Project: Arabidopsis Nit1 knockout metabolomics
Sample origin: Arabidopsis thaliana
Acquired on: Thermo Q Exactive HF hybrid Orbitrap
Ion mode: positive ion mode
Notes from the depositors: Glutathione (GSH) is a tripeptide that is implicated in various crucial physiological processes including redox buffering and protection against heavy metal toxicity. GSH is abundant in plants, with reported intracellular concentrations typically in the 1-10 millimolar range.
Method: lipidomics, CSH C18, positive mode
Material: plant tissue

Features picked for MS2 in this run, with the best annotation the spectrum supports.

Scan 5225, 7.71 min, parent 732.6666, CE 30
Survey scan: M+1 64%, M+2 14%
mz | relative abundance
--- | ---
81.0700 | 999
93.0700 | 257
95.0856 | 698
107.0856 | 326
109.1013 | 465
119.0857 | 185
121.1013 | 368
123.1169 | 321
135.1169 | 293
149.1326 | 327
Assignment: Ion C50H86NO2+, likely [M+NH4]+ of C50H82O2; structure open. Class: Prenol lipids.
Peak formulas, by exact mass: 81.0700 C6H9+; 93.0700 C7H9+; 95.0856 C7H11+; 107.0856 C8H11+; 109.1013 C8H13+; 119.0857 C9H11+; 149.1326 C11H17+

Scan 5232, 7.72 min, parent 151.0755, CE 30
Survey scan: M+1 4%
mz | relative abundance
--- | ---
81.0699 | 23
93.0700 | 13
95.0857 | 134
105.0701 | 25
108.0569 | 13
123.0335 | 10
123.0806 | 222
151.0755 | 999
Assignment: Ion formula C9H11O2+; adduct and structure open. May be an in-source fragment.
Peak formulas, by exact mass: 81.0699 C6H9+ (loss of C3H2O2); 93.0700 C7H9+ (loss of C2H2O2); 95.0857 C7H11+ (loss of C2O2); 105.0701 C8H9+ (loss of CH2O2); 123.0806 C8H11O+ (loss of CO); 151.0755 C9H11O2+ (precursor)

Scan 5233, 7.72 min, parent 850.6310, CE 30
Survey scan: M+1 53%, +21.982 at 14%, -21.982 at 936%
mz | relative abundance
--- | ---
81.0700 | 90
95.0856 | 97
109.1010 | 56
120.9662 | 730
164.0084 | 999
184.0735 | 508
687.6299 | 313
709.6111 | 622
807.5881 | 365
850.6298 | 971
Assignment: Ion formula C47H90NNaO8P+; adduct and structure open. Class: Glycerophospholipids.
Peak formulas, by exact mass: 81.0700 C6H9+; 95.0856 C7H11+; 109.1010 C8H13+; 164.0084 C2H8NNaO4P+; 687.6299 C45H83O4+; 709.6111 C45H82NaO4+; 807.5881 C45H85NaO8P+ (loss of C2H5N); 850.6298 C47H90NNaO8P+ (precursor)

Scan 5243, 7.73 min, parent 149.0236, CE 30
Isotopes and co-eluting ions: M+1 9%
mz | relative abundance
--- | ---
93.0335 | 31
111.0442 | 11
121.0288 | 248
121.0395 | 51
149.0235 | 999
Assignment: Ion formula C8H5O3+; adduct and structure open.
Peak formulas, by exact mass: 93.0335 C6H5O+ (loss of C2O2); 121.0288 C7H5O2+ (loss of CO); 149.0235 C8H5O3+ (precursor)

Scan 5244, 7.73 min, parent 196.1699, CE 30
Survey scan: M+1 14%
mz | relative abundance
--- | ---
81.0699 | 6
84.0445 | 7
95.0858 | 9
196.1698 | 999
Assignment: Ion formula C12H22NO+; adduct and structure open.
Peak formulas, by exact mass: 81.0699 C6H9+; 84.0445 C4H6NO+; 95.0858 C7H11+; 196.1698 C12H22NO+ (precursor)

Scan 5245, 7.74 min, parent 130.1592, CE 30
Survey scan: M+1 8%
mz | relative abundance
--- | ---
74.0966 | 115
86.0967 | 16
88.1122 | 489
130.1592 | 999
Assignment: Ion formula C8H20N+; adduct and structure open. Class: Organonitrogen compounds.
Peak formulas, by exact mass: 74.0966 C4H12N+ (loss of C4H8); 88.1122 C5H14N+ (loss of C3H6); 130.1592 C8H20N+ (precursor)

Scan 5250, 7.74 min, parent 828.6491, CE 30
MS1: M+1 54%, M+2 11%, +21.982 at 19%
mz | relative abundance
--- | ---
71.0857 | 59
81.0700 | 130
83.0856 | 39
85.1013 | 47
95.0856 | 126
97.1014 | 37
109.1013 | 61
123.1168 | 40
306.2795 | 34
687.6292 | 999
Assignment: Fragments are those of a phosphatidylethanolamine. Mass fits PE 42:2, C47H90NO8P, as [M+H]+.
Peak formulas, by exact mass: 71.0857 C5H11+; 81.0700 C6H9+; 85.1013 C6H13+; 95.0856 C7H11+; 109.1013 C8H13+; 687.6292 C45H83O4+

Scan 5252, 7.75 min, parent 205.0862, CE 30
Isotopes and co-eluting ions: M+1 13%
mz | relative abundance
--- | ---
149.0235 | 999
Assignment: Ion formula C12H13O3+; adduct and structure open.
Peak formulas, by exact mass: 149.0235 C8H5O3+ (loss of C4H8)

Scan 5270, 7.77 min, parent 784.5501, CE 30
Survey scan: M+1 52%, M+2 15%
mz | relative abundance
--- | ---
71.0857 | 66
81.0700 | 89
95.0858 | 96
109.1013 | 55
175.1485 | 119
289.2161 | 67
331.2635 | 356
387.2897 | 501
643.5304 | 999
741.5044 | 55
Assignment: Ion formula C43H79NO9P+; adduct and structure open. Class: Glycerophospholipids.
Peak formulas, by exact mass: 71.0857 C5H11+; 81.0700 C6H9+; 95.0858 C7H11+; 109.1013 C8H13+; 175.1485 C13H19+; 289.2161 C19H29O2+; 331.2635 C22H35O2+; 387.2897 C25H39O3+; 643.5304 C41H71O5+

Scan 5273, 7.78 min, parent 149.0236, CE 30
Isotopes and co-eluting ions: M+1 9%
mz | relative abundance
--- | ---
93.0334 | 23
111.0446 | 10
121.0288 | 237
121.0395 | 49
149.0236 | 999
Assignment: Ion formula C8H5O3+; adduct and structure open.
Peak formulas, by exact mass: 93.0334 C6H5O+ (loss of C2O2); 121.0288 C7H5O2+ (loss of CO); 149.0236 C8H5O3+ (precursor)

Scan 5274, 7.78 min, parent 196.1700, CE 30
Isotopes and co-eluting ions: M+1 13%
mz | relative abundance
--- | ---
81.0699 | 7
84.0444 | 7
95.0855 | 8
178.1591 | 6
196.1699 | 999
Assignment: Ion formula C12H22NO+; adduct and structure open.
Peak formulas, by exact mass: 81.0699 C6H9+; 84.0444 C4H6NO+; 95.0855 C7H11+; 178.1591 C12H20N+ (loss of H2O); 196.1699 C12H22NO+ (precursor)

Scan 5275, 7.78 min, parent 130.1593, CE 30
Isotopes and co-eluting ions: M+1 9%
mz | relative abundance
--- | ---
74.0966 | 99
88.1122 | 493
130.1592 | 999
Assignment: Ion formula C8H20N+; adduct and structure open. Class: Organonitrogen compounds.
Peak formulas, by exact mass: 74.0966 C4H12N+ (loss of C4H8); 88.1122 C5H14N+ (loss of C3H6); 130.1592 C8H20N+ (precursor)

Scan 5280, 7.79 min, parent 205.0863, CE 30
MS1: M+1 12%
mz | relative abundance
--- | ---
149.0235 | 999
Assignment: Ion formula C12H13O3+; adduct and structure open.
Peak formulas, by exact mass: 149.0235 C8H5O3+ (loss of C4H8)

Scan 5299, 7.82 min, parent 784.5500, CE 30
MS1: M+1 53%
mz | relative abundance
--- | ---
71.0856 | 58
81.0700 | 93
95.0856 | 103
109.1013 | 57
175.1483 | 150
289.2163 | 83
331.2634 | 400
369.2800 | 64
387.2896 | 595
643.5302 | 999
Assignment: Ion formula C43H79NO9P+; adduct and structure open. Class: Glycerophospholipids.
Peak formulas, by exact mass: 71.0856 C5H11+; 81.0700 C6H9+; 95.0856 C7H11+; 109.1013 C8H13+; 175.1483 C13H19+; 289.2163 C19H29O2+; 331.2634 C22H35O2+; 369.2800 C25H37O2+; 387.2896 C25H39O3+; 643.5302 C41H71O5+

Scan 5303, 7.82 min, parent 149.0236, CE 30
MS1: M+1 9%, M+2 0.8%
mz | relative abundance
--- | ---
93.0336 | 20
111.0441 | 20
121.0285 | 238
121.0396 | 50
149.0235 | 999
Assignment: Ion formula C8H5O3+; adduct and structure open.
Peak formulas, by exact mass: 93.0336 C6H5O+ (loss of C2O2); 121.0285 C7H5O2+ (loss of CO); 149.0235 C8H5O3+ (precursor)

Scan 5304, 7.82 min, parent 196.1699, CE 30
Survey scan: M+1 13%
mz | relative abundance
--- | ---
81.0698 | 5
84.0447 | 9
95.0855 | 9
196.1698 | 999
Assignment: Ion formula C12H22NO+; adduct and structure open.
Peak formulas, by exact mass: 81.0698 C6H9+; 84.0447 C4H6NO+; 95.0855 C7H11+; 196.1698 C12H22NO+ (precursor)

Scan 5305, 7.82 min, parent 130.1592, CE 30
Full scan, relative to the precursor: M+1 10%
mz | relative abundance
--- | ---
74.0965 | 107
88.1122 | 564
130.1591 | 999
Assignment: Ion formula C8H20N+; adduct and structure open. Class: Organonitrogen compounds.
Peak formulas, by exact mass: 74.0965 C4H12N+ (loss of C4H8); 88.1122 C5H14N+ (loss of C3H6); 130.1591 C8H20N+ (precursor)

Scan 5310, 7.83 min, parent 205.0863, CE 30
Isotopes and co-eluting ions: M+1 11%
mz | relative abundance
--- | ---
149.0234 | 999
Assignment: Ion formula C12H13O3+; adduct and structure open.
Peak formulas, by exact mass: 149.0234 C8H5O3+ (loss of C4H8)

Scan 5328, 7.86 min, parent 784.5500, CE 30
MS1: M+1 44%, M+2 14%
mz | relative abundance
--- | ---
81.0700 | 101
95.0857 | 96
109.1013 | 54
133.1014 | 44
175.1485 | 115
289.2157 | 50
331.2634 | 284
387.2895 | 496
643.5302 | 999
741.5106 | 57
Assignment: Ion formula C43H79NO9P+; adduct and structure open. Class: Glycerophospholipids.
Peak formulas, by exact mass: 81.0700 C6H9+; 95.0857 C7H11+; 109.1013 C8H13+; 133.1014 C10H13+; 175.1485 C13H19+; 289.2157 C19H29O2+; 331.2634 C22H35O2+; 387.2895 C25H39O3+; 643.5302 C41H71O5+

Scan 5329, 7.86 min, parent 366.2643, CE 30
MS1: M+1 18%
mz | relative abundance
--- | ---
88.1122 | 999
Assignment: Ion formula C21H36NO4+; adduct and structure open.
Peak formulas, by exact mass: 88.1122 C5H14N+

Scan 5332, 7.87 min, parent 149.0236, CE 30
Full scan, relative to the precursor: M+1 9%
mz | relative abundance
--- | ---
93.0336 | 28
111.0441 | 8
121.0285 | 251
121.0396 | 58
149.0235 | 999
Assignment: Ion formula C8H5O3+; adduct and structure open.
Peak formulas, by exact mass: 93.0336 C6H5O+ (loss of C2O2); 121.0285 C7H5O2+ (loss of CO); 149.0235 C8H5O3+ (precursor)

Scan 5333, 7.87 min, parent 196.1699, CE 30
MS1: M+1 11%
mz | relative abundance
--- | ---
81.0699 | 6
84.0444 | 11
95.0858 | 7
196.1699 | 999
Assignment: Ion formula C12H22NO+; adduct and structure open.
Peak formulas, by exact mass: 81.0699 C6H9+; 84.0444 C4H6NO+; 95.0858 C7H11+; 196.1699 C12H22NO+ (precursor)

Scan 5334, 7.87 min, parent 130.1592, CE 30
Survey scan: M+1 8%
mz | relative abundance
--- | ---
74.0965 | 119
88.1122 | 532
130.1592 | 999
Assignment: Ion formula C8H20N+; adduct and structure open. Class: Organonitrogen compounds.
Peak formulas, by exact mass: 74.0965 C4H12N+ (loss of C4H8); 88.1122 C5H14N+ (loss of C3H6); 130.1592 C8H20N+ (precursor)

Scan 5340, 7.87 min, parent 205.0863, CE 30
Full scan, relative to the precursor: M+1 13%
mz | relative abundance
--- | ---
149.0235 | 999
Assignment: Ion formula C12H13O3+; adduct and structure open.
Peak formulas, by exact mass: 149.0235 C8H5O3+ (loss of C4H8)

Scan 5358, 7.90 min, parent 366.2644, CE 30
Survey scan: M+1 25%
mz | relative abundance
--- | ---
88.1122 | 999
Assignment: Tentative composition C21H36NO4+.
Peak formulas, by exact mass: 88.1122 C5H14N+

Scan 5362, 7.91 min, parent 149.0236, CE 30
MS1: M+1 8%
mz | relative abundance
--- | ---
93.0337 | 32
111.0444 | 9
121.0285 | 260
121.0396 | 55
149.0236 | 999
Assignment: Ion formula C8H5O3+; adduct and structure open.
Peak formulas, by exact mass: 93.0337 C6H5O+ (loss of C2O2); 121.0285 C7H5O2+ (loss of CO); 149.0236 C8H5O3+ (precursor)

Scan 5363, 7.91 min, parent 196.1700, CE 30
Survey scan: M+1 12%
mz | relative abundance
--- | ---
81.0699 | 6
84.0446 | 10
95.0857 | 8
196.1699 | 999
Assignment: Ion formula C12H22NO+; adduct and structure open.
Peak formulas, by exact mass: 81.0699 C6H9+; 84.0446 C4H6NO+; 95.0857 C7H11+; 196.1699 C12H22NO+ (precursor)

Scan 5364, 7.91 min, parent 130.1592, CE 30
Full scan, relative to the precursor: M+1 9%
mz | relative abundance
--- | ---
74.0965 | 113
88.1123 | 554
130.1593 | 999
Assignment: Ion formula C8H20N+; adduct and structure open. Class: Organonitrogen compounds.
Peak formulas, by exact mass: 74.0965 C4H12N+ (loss of C4H8); 88.1123 C5H14N+ (loss of C3H6); 130.1593 C8H20N+ (precursor)

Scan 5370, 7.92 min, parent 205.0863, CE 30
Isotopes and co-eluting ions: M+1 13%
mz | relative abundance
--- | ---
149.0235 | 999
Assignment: Ion formula C12H13O3+; adduct and structure open.
Peak formulas, by exact mass: 149.0235 C8H5O3+ (loss of C4H8)

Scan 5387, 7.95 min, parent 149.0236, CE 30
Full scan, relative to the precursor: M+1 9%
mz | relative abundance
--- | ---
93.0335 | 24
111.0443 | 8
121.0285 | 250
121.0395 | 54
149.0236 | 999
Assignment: Ion formula C8H5O3+; adduct and structure open.
Peak formulas, by exact mass: 93.0335 C6H5O+ (loss of C2O2); 121.0285 C7H5O2+ (loss of CO); 149.0236 C8H5O3+ (precursor)

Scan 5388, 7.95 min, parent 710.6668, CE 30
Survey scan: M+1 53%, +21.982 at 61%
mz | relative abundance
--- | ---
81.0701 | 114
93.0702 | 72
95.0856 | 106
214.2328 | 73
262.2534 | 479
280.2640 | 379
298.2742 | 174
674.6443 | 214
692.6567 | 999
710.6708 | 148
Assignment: Ion C44H88NO5+, likely [M+H]+ of C44H87NO5; structure open. Class: Sphingolipids.
Peak formulas, by exact mass: 81.0701 C6H9+; 93.0702 C7H9+; 95.0856 C7H11+; 262.2534 C18H32N+; 280.2640 C18H34NO+; 298.2742 C18H36NO2+; 674.6443 C44H84NO3+ (loss of 2 H2O); 692.6567 C44H86NO4+ (loss of H2O); 710.6708 C44H88NO5+ (precursor)

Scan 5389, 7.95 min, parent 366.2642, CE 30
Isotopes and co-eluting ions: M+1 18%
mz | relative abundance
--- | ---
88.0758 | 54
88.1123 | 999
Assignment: Tentative composition C21H36NO4+.
Peak formulas, by exact mass: 88.0758 C4H10NO+; 88.1123 C5H14N+

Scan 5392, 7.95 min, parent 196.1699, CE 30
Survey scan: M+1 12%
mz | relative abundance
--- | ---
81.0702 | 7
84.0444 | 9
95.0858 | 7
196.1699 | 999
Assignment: Ion formula C12H22NO+; adduct and structure open.
Peak formulas, by exact mass: 81.0702 C6H9+; 84.0444 C4H6NO+; 95.0858 C7H11+; 196.1699 C12H22NO+ (precursor)

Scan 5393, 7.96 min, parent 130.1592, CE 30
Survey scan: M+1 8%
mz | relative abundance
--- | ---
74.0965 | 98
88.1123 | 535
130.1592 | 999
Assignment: Ion formula C8H20N+; adduct and structure open. Class: Organonitrogen compounds.
Peak formulas, by exact mass: 74.0965 C4H12N+ (loss of C4H8); 88.1123 C5H14N+ (loss of C3H6); 130.1592 C8H20N+ (precursor)

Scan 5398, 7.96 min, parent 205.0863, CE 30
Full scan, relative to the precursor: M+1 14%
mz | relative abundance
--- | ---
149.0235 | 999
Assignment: Ion formula C12H13O3+; adduct and structure open. May be an in-source fragment.
Peak formulas, by exact mass: 149.0235 C8H5O3+ (loss of C4H8)

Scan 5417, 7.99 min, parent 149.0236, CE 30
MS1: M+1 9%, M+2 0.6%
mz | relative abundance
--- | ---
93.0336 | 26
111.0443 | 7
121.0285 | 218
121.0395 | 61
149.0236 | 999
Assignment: Ion formula C8H5O3+; adduct and structure open.
Peak formulas, by exact mass: 93.0336 C6H5O+ (loss of C2O2); 121.0285 C7H5O2+ (loss of CO); 149.0236 C8H5O3+ (precursor)

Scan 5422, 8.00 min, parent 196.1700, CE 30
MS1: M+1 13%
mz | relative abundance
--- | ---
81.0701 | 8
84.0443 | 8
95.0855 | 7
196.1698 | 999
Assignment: Ion formula C12H22NO+; adduct and structure open.
Peak formulas, by exact mass: 81.0701 C6H9+; 84.0443 C4H6NO+; 95.0855 C7H11+; 196.1698 C12H22NO+ (precursor)

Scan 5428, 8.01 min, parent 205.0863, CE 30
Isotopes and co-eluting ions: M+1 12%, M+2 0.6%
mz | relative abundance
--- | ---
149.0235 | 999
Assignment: Ion formula C12H13O3+; adduct and structure open. May be an in-source fragment.
Peak formulas, by exact mass: 149.0235 C8H5O3+ (loss of C4H8)
